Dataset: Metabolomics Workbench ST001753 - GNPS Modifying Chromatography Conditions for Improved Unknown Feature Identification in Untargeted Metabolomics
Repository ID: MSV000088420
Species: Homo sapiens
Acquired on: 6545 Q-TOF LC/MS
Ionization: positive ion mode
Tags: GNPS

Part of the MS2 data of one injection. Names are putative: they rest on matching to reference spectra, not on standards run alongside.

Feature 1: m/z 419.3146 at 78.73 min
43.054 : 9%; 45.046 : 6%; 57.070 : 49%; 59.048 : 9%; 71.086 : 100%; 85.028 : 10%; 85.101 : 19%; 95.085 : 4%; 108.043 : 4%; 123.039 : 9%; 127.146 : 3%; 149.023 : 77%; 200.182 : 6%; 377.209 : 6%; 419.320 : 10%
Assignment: Putatively Bis(3,5,5-trimethylhexyl) phthalate (C26H42O4, [M+H]+): CC(CCOC(=O)c1ccccc1C(=O)OCCC(C)CC(C)(C)C)CC(C)(C)C Could also be Diisononyl phthalate (CC(C)CCCCCCOC(=O)c1ccccc1C(=O)OCCCCCCC(C)C).

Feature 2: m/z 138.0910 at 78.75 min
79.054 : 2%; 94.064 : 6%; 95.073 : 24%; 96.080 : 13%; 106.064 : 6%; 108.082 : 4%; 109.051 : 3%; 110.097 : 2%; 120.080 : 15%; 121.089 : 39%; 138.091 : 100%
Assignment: Likely formula C8H11NO ([M+H]+, ion C8H12NO+). (p = 0.72).
Structure candidates, most likely first: 2,4,6-Trimethylpyridine 1-oxide, Cc1cc(C)[n+]([O-])c(C)c1 as [M+H]+ 25% | 1-hydroxy-2,4,5-trimethylpyridin-1-ium, Cc1cc(C)[n+](O)cc1C as [M]+ 13% | 1-hydroxy-2,3,6-trimethylpyridin-1-ium, Cc1ccc(C)[n+](O)c1C as [M]+ 9% | 1-hydroxy-2,3,4-trimethylpyridin-1-ium, Cc1cc[n+](O)c(C)c1C as [M]+ 7% | 2,3,5-trimethyl-1-oxidopyridin-1-ium, Cc1cc(C)c(C)[n+]([O-])c1 as [M+H]+ 4% | none of these 42%

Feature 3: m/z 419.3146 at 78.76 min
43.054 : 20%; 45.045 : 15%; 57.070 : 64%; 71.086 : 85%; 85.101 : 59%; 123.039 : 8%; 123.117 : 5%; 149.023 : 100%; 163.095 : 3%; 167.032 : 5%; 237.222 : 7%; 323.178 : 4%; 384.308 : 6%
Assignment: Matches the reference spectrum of Bis(3,5,5-trimethylhexyl) phthalate. Formula C26H42O4, ion [M+H]+, structure CC(CCOC(=O)c1ccccc1C(=O)OCCC(C)CC(C)(C)C)CC(C)(C)C. Could also be Maxacalcitol (C=C1C(=CC=C2CCCC3(C)C2CCC3C(C)OCCC(C)(C)O)CC(O)CC1O).

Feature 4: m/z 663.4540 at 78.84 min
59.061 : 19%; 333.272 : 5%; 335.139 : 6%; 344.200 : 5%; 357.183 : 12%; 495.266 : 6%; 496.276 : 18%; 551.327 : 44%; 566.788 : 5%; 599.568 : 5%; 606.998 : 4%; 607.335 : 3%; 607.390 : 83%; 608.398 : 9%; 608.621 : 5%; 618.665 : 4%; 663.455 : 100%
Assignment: Likely formula C42H63O4P ([M+H]+, ion C42H64O4P+). Class: Organic phosphoric acids and derivatives. (p = 0.90).
Structure candidates for C42H63O4P [M+H]+, most likely first: Tris(2,4-di-tert-butylphenyl)phosphate, CC(C)(C)c1ccc(OP(=O)(Oc2ccc(C(C)(C)C)cc2C(C)(C)C)Oc2ccc(C(C)(C)C)cc2C(C)(C)C)c(C(C)(C)C)c1 44% | CC(C)(C)c1cc(OP(=O)(Oc2ccc(C(C)(C)C)cc2C(C)(C)C)Oc2ccc(C(C)(C)C)cc2C(C)(C)C)cc(C(C)(C)C)c1 3% | none of these 53%

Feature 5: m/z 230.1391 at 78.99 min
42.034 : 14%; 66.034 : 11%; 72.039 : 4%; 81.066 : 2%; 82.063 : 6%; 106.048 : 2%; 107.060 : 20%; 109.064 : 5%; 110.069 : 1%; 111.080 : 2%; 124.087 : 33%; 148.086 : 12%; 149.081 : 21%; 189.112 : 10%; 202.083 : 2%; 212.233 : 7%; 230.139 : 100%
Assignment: The ion is C12H16N5+. Class: Diazines. (p = 0.94)

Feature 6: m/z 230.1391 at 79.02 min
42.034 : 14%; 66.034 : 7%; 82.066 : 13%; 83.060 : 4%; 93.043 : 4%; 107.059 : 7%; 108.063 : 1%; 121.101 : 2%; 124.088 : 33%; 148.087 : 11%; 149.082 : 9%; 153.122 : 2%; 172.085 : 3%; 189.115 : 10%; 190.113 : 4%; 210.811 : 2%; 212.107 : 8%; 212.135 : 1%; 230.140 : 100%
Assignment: The ion is C12H16N5+. (p = 0.94)

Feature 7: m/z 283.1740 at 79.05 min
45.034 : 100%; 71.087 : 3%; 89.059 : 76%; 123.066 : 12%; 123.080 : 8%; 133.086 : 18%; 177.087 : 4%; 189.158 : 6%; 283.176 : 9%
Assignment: [M+H]+ of C12H26O7: Hexaethylene glycol, OCCOCCOCCOCCOCCOCCO. Class: Organooxygen compounds. (p = 0.94).
Structure candidates for C12H26O7 [M+H]+, most likely first: Hexaethylene glycol, OCCOCCOCCOCCOCCOCCO 94% | none of these 6%

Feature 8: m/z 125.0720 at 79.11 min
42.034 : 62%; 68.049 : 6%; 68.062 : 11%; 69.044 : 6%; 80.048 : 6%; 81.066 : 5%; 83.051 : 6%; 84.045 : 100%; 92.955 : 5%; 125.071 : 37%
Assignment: The ion is C6H9N2O+. (p = 0.91)

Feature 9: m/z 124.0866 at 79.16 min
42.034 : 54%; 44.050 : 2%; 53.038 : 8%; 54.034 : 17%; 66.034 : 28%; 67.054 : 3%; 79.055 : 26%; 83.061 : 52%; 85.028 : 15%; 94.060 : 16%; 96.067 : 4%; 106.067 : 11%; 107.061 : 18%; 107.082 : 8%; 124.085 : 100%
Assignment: The ion is C6H10N3+. Class: Diazines. (p = 1.00)

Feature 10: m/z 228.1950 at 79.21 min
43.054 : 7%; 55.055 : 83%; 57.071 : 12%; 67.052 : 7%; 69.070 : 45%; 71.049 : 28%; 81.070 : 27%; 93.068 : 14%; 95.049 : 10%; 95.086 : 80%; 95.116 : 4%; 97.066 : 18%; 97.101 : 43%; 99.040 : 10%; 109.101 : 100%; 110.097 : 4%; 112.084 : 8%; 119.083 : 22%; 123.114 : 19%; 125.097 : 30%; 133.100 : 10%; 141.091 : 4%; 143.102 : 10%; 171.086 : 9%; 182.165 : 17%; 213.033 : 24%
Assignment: The ion is C13H26NO2+. (p = 0.98)

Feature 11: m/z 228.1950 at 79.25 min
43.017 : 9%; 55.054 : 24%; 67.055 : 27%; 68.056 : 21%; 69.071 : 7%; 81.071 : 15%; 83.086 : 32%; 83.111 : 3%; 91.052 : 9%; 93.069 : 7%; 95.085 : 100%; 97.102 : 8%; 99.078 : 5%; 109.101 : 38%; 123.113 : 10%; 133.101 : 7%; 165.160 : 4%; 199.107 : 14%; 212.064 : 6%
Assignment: The ion is C13H26NO2+. (p = 1.00)

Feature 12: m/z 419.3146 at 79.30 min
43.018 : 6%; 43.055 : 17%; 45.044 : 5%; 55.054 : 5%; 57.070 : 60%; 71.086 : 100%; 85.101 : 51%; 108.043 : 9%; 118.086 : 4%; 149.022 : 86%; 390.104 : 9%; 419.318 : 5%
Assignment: C26H42O4, seen as [M+H]+. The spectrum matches Bis(3,5,5-trimethylhexyl) phthalate, CC(CCOC(=O)c1ccccc1C(=O)OCCC(C)CC(C)(C)C)CC(C)(C)C (MSI level 2). No standard was run, so an isomer is possible.

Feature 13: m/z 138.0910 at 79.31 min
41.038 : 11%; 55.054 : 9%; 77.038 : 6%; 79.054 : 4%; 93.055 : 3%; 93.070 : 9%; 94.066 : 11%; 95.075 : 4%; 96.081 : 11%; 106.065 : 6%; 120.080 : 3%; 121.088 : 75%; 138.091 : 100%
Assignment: Likely formula C8H11NO ([M+H]+, ion C8H12NO+). (p = 0.72).
Structure candidates, most likely first: 2,4,6-Trimethylpyridine 1-oxide, Cc1cc(C)[n+]([O-])c(C)c1 as [M+H]+ 25% | 1-hydroxy-2,4,5-trimethylpyridin-1-ium, Cc1cc(C)[n+](O)cc1C as [M]+ 13% | 1-hydroxy-2,3,6-trimethylpyridin-1-ium, Cc1ccc(C)[n+](O)c1C as [M]+ 9% | 1-hydroxy-2,3,4-trimethylpyridin-1-ium, Cc1cc[n+](O)c(C)c1C as [M]+ 7% | 2,3,5-trimethyl-1-oxidopyridin-1-ium, Cc1cc(C)c(C)[n+]([O-])c1 as [M+H]+ 4% | none of these 42%

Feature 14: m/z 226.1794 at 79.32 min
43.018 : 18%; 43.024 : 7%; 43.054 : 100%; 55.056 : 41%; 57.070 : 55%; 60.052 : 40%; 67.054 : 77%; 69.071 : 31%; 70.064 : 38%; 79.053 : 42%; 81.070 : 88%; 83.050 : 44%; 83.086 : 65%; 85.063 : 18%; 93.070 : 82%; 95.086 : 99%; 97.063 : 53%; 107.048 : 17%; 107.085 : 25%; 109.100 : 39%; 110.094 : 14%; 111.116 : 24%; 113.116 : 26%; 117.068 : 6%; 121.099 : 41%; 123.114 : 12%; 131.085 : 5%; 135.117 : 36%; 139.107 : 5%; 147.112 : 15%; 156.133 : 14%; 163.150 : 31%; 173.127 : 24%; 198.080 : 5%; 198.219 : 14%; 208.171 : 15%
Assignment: The ion is C13H24NO2+. (p = 1.00)

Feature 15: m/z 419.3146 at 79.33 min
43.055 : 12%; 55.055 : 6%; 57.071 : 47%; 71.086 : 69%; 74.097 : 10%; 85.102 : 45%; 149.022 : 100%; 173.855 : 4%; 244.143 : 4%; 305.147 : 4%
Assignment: Level 2: Bis(3,5,5-trimethylhexyl) phthalate | C26H42O4 | [M+H]+ | c1(C(=O)OCCC(C)CC(C)(C)C)ccccc1C(=O)OCCC(C)CC(C)(C)C No standard was run, so an isomer is possible.

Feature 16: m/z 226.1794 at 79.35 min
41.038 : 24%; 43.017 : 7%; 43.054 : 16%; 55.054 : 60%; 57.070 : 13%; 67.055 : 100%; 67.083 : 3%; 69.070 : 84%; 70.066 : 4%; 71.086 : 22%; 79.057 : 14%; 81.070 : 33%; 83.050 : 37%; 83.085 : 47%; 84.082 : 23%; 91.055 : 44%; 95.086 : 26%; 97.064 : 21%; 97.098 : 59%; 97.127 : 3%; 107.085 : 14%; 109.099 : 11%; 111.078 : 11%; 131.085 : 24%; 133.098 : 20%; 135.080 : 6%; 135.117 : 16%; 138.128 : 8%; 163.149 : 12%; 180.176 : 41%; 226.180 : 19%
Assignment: The ion is C13H24NO2+. (p = 1.00)

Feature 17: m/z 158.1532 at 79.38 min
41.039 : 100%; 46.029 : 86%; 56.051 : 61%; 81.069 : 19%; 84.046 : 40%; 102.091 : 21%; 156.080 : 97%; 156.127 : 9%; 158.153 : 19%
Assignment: The ion is C9H20NO+. (p = 0.94)

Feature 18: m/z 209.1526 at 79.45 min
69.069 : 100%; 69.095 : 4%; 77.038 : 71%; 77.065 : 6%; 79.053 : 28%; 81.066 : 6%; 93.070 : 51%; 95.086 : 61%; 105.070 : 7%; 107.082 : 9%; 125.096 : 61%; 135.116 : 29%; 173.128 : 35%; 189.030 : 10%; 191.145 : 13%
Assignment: The ion is C13H21O2+. (p = 0.98)
